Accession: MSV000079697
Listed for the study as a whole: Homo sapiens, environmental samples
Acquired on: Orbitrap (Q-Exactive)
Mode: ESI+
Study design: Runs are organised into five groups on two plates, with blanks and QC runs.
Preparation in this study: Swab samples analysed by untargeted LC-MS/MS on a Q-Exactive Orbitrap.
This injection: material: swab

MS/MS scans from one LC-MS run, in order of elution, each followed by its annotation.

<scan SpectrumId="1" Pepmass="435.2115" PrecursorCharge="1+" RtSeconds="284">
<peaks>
  <Peak mz="81.0704" intensity="2.3"/>
  <Peak mz="93.0704" intensity="2.4"/>
  <Peak mz="95.0859" intensity="3.0"/>
  <Peak mz="107.0857" intensity="2.2"/>
  <Peak mz="109.0650" intensity="1.6"/>
  <Peak mz="109.1015" intensity="2.8"/>
  <Peak mz="119.0858" intensity="2.1"/>
  <Peak mz="125.0961" intensity="2.0"/>
  <Peak mz="133.1011" intensity="1.8"/>
  <Peak mz="146.9817" intensity="35.5" ion="C2H5NaO4P+"/>
  <Peak mz="155.0677" intensity="34.4" ion="C6H12NaO3+"/>
  <Peak mz="156.0712" intensity="2.4"/>
  <Peak mz="157.0833" intensity="6.7" ion="C6H14NaO3+"/>
  <Peak mz="163.1115" intensity="1.7"/>
  <Peak mz="164.9922" intensity="6.4" ion="C2H7NaO5P+"/>
  <Peak mz="203.0442" intensity="3.4" ion="C6H13NaO4P+"/>
  <Peak mz="217.0234" intensity="3.7" ion="C6H11NaO5P+"/>
  <Peak mz="219.0393" intensity="2.1" ion="C6H13NaO5P+"/>
  <Peak mz="221.0549" intensity="3.6" ion="C6H15NaO5P+"/>
  <Peak mz="227.1275" intensity="1.6"/>
  <Peak mz="235.0339" intensity="18.7" ion="C6H13NaO6P+"/>
  <Peak mz="237.0497" intensity="5.6" ion="C6H15NaO6P+"/>
  <Peak mz="265.0808" intensity="4.5"/>
  <Peak mz="321.1433" intensity="2.8" ion="C12H27NaO6P+"/>
  <Peak mz="335.1225" intensity="30.1" ion="C12H25NaO7P+"/>
  <Peak mz="336.1259" intensity="4.5"/>
  <Peak mz="337.1381" intensity="10.6" ion="C12H27NaO7P+ (C6H10O lost)"/>
  <Peak mz="435.2114" intensity="100.0" ion="C18H37NaO8P+ (precursor)"/>
</peaks>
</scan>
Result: Level 3: related to the [M+Na]+ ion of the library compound, CCCCOCCOP(=O)(OCCOCCCC)OCCOCCC(C)O, with -H2 (-2.0157 Da). (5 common, 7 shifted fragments) Formula C18H37O8P, [M+Na]+. Treat the relationship as a lead only.

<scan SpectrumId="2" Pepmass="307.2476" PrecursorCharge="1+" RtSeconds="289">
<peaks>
  <Peak mz="89.0602" intensity="100.0" ion="C4H9O2+"/>
  <Peak mz="90.0635" intensity="5.3"/>
  <Peak mz="97.1016" intensity="4.3"/>
  <Peak mz="107.0706" intensity="5.3" ion="C4H11O3+"/>
  <Peak mz="125.0962" intensity="4.5"/>
  <Peak mz="133.0860" intensity="31.7" ion="C6H13O3+"/>
  <Peak mz="177.1122" intensity="6.1" ion="C8H17O4+"/>
  <Peak mz="195.1226" intensity="15.4" ion="C8H19O5+"/>
  <Peak mz="245.0695" intensity="7.6"/>
  <Peak mz="263.0797" intensity="4.5"/>
  <Peak mz="307.2485" intensity="7.5" ion="C16H35O5+ (precursor)"/>
</peaks>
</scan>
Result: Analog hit: Tetraethyleneglycol monobutyl ether | CCCCOCCOCCOCCOCCO | [M+H]+ | delta +56.0626 | +C4H8. (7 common, 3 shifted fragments) Likely C16H34O5, observed as [M+H]+. Treat the relationship as a lead only.

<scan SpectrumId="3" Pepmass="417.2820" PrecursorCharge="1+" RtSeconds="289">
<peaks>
  <Peak mz="81.0704" intensity="0.5" ion="C6H9+"/>
  <Peak mz="83.0496" intensity="0.5" ion="C5H7O+"/>
  <Peak mz="93.0702" intensity="0.6" ion="C7H9+"/>
  <Peak mz="95.0860" intensity="0.5" ion="C7H11+"/>
  <Peak mz="101.0600" intensity="2.1" ion="C5H9O2+"/>
  <Peak mz="107.0858" intensity="0.6" ion="C8H11+"/>
  <Peak mz="109.1014" intensity="2.4" ion="C8H13+"/>
  <Peak mz="111.0443" intensity="5.0" ion="C6H7O2+"/>
  <Peak mz="119.0853" intensity="0.5" ion="C9H11+"/>
  <Peak mz="125.0962" intensity="0.7" ion="C8H13O+"/>
  <Peak mz="129.0547" intensity="6.3" ion="C6H9O3+"/>
  <Peak mz="135.0804" intensity="0.9" ion="C9H11O+"/>
  <Peak mz="147.0650" intensity="2.7" ion="C6H11O4+"/>
  <Peak mz="155.1065" intensity="0.6" ion="C9H15O2+"/>
  <Peak mz="173.1170" intensity="1.0" ion="C9H17O3+"/>
  <Peak mz="183.1014" intensity="2.7" ion="C10H15O3+"/>
  <Peak mz="201.1119" intensity="12.3" ion="C10H17O4+"/>
  <Peak mz="202.1153" intensity="1.0"/>
  <Peak mz="229.1431" intensity="2.8" ion="C12H21O4+"/>
  <Peak mz="255.1583" intensity="0.7"/>
  <Peak mz="329.1594" intensity="1.6"/>
  <Peak mz="383.2436" intensity="1.9"/>
  <Peak mz="401.2166" intensity="4.2"/>
  <Peak mz="402.2185" intensity="0.7"/>
  <Peak mz="417.2819" intensity="100.0" ion="C20H42NaO7+ (precursor)"/>
</peaks>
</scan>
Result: C20H42NaO7+; most likely C20H42O7 as [M+Na]+. No structure assigned. Likely class: Organooxygen compounds. Another ion of the same compound would help confirm this. Estimated probability 0.93.

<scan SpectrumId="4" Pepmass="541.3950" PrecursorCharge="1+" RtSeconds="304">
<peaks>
  <Peak mz="81.0705" intensity="4.6" ion="C6H9+"/>
  <Peak mz="83.0860" intensity="5.6" ion="C6H11+"/>
  <Peak mz="85.1017" intensity="18.9" ion="C6H13+"/>
  <Peak mz="87.0445" intensity="6.5" ion="C4H7O2+"/>
  <Peak mz="89.0602" intensity="100.0" ion="C4H9O2+"/>
  <Peak mz="90.0635" intensity="4.6"/>
  <Peak mz="95.0859" intensity="4.1" ion="C7H11+"/>
  <Peak mz="97.1015" intensity="13.4" ion="C7H13+"/>
  <Peak mz="107.0858" intensity="5.3" ion="C8H11+"/>
  <Peak mz="109.1014" intensity="15.1" ion="C8H13+"/>
  <Peak mz="117.0912" intensity="7.6" ion="C6H13O2+"/>
  <Peak mz="125.0961" intensity="19.8" ion="C8H13O+"/>
  <Peak mz="133.0859" intensity="49.2" ion="C6H13O3+"/>
  <Peak mz="171.1740" intensity="4.0" ion="C11H23O+"/>
  <Peak mz="177.1119" intensity="11.3" ion="C8H17O4+"/>
  <Peak mz="189.1119" intensity="18.0" ion="C9H17O4+"/>
  <Peak mz="199.1690" intensity="9.3" ion="C12H23O2+"/>
  <Peak mz="215.2001" intensity="4.7" ion="C13H27O2+"/>
  <Peak mz="227.1274" intensity="13.1" ion="C12H19O4+"/>
  <Peak mz="353.2322" intensity="4.2"/>
  <Peak mz="369.2266" intensity="11.0"/>
  <Peak mz="399.2373" intensity="8.3"/>
</peaks>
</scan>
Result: Composition C27H57O10+; not identified further. Another ion of the same compound would help confirm this. Estimated probability 0.93.

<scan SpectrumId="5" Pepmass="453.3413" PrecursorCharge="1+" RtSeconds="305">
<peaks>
  <Peak mz="85.1017" intensity="20.4" ion="C6H13+"/>
  <Peak mz="89.0602" intensity="100.0" ion="C4H9O2+"/>
  <Peak mz="90.0634" intensity="4.7"/>
  <Peak mz="133.0859" intensity="44.3" ion="C6H13O3+"/>
  <Peak mz="177.1121" intensity="11.2" ion="C8H17O4+"/>
  <Peak mz="199.1689" intensity="5.2"/>
  <Peak mz="409.3156" intensity="5.6"/>
  <Peak mz="453.3368" intensity="7.1"/>
</peaks>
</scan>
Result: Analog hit: Laureth-5 | CCCCCCCCCCCCOCCOCCOCCOCCOCCO | [M+H]+ | delta +46.0055 | +CH2O2. (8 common, 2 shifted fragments) Ion C23H49O8+, neutral C23H48O8. The formula is firmer than the structure.

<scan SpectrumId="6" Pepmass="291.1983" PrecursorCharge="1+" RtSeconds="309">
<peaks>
  <Peak mz="81.0704" intensity="13.3" ion="C6H9+"/>
  <Peak mz="83.0861" intensity="12.2" ion="C6H11+"/>
  <Peak mz="85.1016" intensity="62.1" ion="C6H13+"/>
  <Peak mz="89.0601" intensity="39.5"/>
  <Peak mz="93.0702" intensity="9.8" ion="C7H9+"/>
  <Peak mz="95.0495" intensity="14.4" ion="C6H7O+"/>
  <Peak mz="95.0859" intensity="13.0" ion="C7H11+"/>
  <Peak mz="97.1015" intensity="15.6" ion="C7H13+"/>
  <Peak mz="99.0807" intensity="12.2" ion="C6H11O+"/>
  <Peak mz="105.0007" intensity="51.1" ion="C3H5O2S+"/>
  <Peak mz="107.0857" intensity="9.4" ion="C8H11+"/>
  <Peak mz="109.1014" intensity="10.6" ion="C8H13+"/>
  <Peak mz="119.0856" intensity="9.0" ion="C9H11+"/>
  <Peak mz="121.1013" intensity="8.3" ion="C9H13+"/>
  <Peak mz="133.0860" intensity="9.1"/>
  <Peak mz="133.1009" intensity="7.8" ion="C10H13+"/>
  <Peak mz="149.0959" intensity="13.3" ion="C10H13O+"/>
  <Peak mz="151.0966" intensity="20.9"/>
  <Peak mz="151.1116" intensity="54.2" ion="C10H15O+"/>
  <Peak mz="177.1271" intensity="10.0" ion="C12H17O+"/>
  <Peak mz="201.1668" intensity="19.6" ion="C12H25S+ (C3H6O3 lost)"/>
  <Peak mz="219.1774" intensity="71.3" ion="C12H27OS+ (C3H4O2 lost)"/>
  <Peak mz="220.1806" intensity="12.6"/>
  <Peak mz="249.1843" intensity="9.7"/>
  <Peak mz="273.1877" intensity="100.0" ion="C15H29O2S+ (H2O lost)"/>
  <Peak mz="274.1909" intensity="20.8"/>
  <Peak mz="275.1996" intensity="17.8"/>
  <Peak mz="291.1980" intensity="83.6" ion="C15H31O3S+ (precursor)"/>
</peaks>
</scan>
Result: C15H31O3S+; most likely C15H30O3S as [M+H]+. No structure assigned. Likely class: Fatty Acyls. Estimated probability 0.99.
Structure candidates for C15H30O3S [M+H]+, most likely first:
3-dodecylsulfinylpropanoic acid, CCCCCCCCCCCCS(=O)CCC(=O)O: 50%
not listed: 50%

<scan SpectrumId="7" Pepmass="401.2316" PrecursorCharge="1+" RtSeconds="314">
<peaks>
  <Peak mz="187.1115" intensity="100.0" ion="C13H15O+"/>
  <Peak mz="188.1148" intensity="17.0"/>
  <Peak mz="283.2050" intensity="10.6" ion="C20H27O+"/>
</peaks>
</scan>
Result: C24H33O5+; most likely C24H32O5 as [M+H]+. No structure assigned. Likely class: Prenol lipids. Estimated probability 0.98.
Structure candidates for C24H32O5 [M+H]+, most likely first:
Abiesadine q, CC(C)c1ccc2c(c1)C(=O)CC1C(C)(COC(=O)CCC(=O)O)CCCC21C: 44%
COC(=O)CC(=O)OCC1(C)CCCC2(C)c3ccc(C(C)C)cc3C(=O)CC12 (in silico): 4%
not listed: 52%

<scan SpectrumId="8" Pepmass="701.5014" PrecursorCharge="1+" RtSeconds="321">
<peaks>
  <Peak mz="85.1017" intensity="18.2" ion="C6H13+"/>
  <Peak mz="87.0446" intensity="12.1" ion="C4H7O2+"/>
  <Peak mz="89.0602" intensity="100.0" ion="C4H9O2+"/>
  <Peak mz="90.0634" intensity="4.5"/>
  <Peak mz="97.1016" intensity="4.1" ion="C7H13+"/>
  <Peak mz="117.0912" intensity="8.6" ion="C6H13O2+"/>
  <Peak mz="133.0859" intensity="48.8" ion="C6H13O3+"/>
  <Peak mz="177.1120" intensity="11.9" ion="C8H17O4+"/>
  <Peak mz="227.2003" intensity="68.8" ion="C14H27O2+"/>
  <Peak mz="228.2037" intensity="6.3"/>
</peaks>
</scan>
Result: Composition C35H73O13+; not identified further. Likely class: Organooxygen compounds. Estimated probability 0.99.

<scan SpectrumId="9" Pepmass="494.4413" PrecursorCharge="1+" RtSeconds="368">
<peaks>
  <Peak mz="83.0869" intensity="5.3"/>
  <Peak mz="85.1017" intensity="100.0" ion="C6H13+"/>
  <Peak mz="86.1051" intensity="5.9"/>
  <Peak mz="87.0454" intensity="8.4"/>
  <Peak mz="89.0602" intensity="38.0"/>
  <Peak mz="97.0765" intensity="8.3"/>
  <Peak mz="97.1016" intensity="11.2" ion="C7H13+"/>
  <Peak mz="99.1172" intensity="15.2" ion="C7H15+"/>
  <Peak mz="101.0975" intensity="5.1"/>
  <Peak mz="111.1172" intensity="7.7" ion="C8H15+"/>
  <Peak mz="113.1340" intensity="10.1"/>
  <Peak mz="117.0912" intensity="45.8" ion="C6H13O2+"/>
  <Peak mz="133.0875" intensity="13.2"/>
  <Peak mz="169.1949" intensity="9.0" ion="C12H25+"/>
  <Peak mz="175.1330" intensity="7.1" ion="C9H19O3+"/>
  <Peak mz="177.1145" intensity="4.6"/>
  <Peak mz="227.2404" intensity="22.7"/>
  <Peak mz="283.1793" intensity="4.2"/>
  <Peak mz="285.2785" intensity="29.2"/>
  <Peak mz="286.2826" intensity="6.5"/>
  <Peak mz="336.8037" intensity="5.6"/>
  <Peak mz="447.3461" intensity="9.8"/>
  <Peak mz="477.4157" intensity="9.2" ion="C27H57O6+ (NH3 lost)"/>
  <Peak mz="479.4044" intensity="4.2"/>
</peaks>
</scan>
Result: C27H60NO6+; most likely C27H56O6 as [M+NH4]+. No structure assigned. Likely class: Organooxygen compounds. Estimated probability 0.95.
Structure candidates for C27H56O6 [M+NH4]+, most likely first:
CCCCCCCCCCCCOCC(C)OCC(C)OCC(C)OCC(C)OCC(C)O (in silico): 20%
CCCCCCCCCCCCOC(C)COC(C)COC(C)COC(C)COC(C)CO: 7%
not listed: 73%
